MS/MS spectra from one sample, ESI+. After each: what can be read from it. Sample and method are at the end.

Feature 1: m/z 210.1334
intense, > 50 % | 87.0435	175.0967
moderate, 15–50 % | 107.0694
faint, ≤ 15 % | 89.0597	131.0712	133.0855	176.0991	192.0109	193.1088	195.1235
Ion C8H20NO5+, likely [M+NH4]+ of C8H16O5; structure open. (p = 0.97). tR 40 s.
Candidates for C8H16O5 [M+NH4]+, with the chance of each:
2-[2-[2-(2-hydroxyethoxy)ethoxy]ethoxy]acetaldehyde, O=CCOCCOCCOCCO, p=8%
1,4,7,10-tetraoxacyclododecan-2-ol, OC1COCCOCCOCCO1, p=6%
2-[2-(2-hydroxyethoxy)ethoxy]ethyl acetate, CC(=O)OCCOCCOCCO, p=5%
other, p=81%
Peaks:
87.0435 C4H7O2+
89.0597 C4H9O2+
107.0694 C4H11O3+
133.0855 C6H13O3+ (loss of C2H7NO2)
175.0967 C8H15O4+ (loss of H2O + NH3)

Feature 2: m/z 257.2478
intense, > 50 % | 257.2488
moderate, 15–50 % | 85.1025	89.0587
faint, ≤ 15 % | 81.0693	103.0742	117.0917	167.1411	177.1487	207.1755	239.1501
Ion C16H33O2+, likely [M+H]+ of C16H32O2; structure open. Likely class: Fatty Acyls. (p = 0.91). tR 394 s.
Candidates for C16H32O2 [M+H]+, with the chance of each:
Methyl pentadecanoate, CCCCCCCCCCCCCCC(=O)OC, p=20%
Ethyl myristate, CCCCCCCCCCCCCC(=O)OCC, p=4%
other, p=76%
Peaks:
81.0693 C6H9+
103.0742 C5H11O2+
117.0917 C6H13O2+
257.2488 C16H33O2+ (precursor)

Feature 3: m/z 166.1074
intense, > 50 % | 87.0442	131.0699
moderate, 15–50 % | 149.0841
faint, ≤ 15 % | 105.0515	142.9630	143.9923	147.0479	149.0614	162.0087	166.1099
Ion C6H16NO4+, likely [M+NH4]+ of C6H12O4; structure open. (p = 0.96). tR 152 s.
Peaks:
87.0442 C4H7O2+ (loss of C2H9NO2)
131.0699 C6H11O3+ (loss of H2O + NH3)

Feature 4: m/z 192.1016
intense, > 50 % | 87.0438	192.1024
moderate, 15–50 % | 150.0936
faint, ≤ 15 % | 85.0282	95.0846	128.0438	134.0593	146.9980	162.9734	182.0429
Ion formula C11H14NO2+; adduct and structure open. (p = 0.98). tR 44 s.
Peaks:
85.0282 C4H5O2+
87.0438 C4H7O2+
95.0846 C7H11+ (loss of C4H3NO2)
134.0593 C8H8NO+ (loss of C3H6O)
192.1024 C11H14NO2+ (precursor)

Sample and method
Mass spectrometer: maXis
Run type: blank
Study: AMG 500 09202016
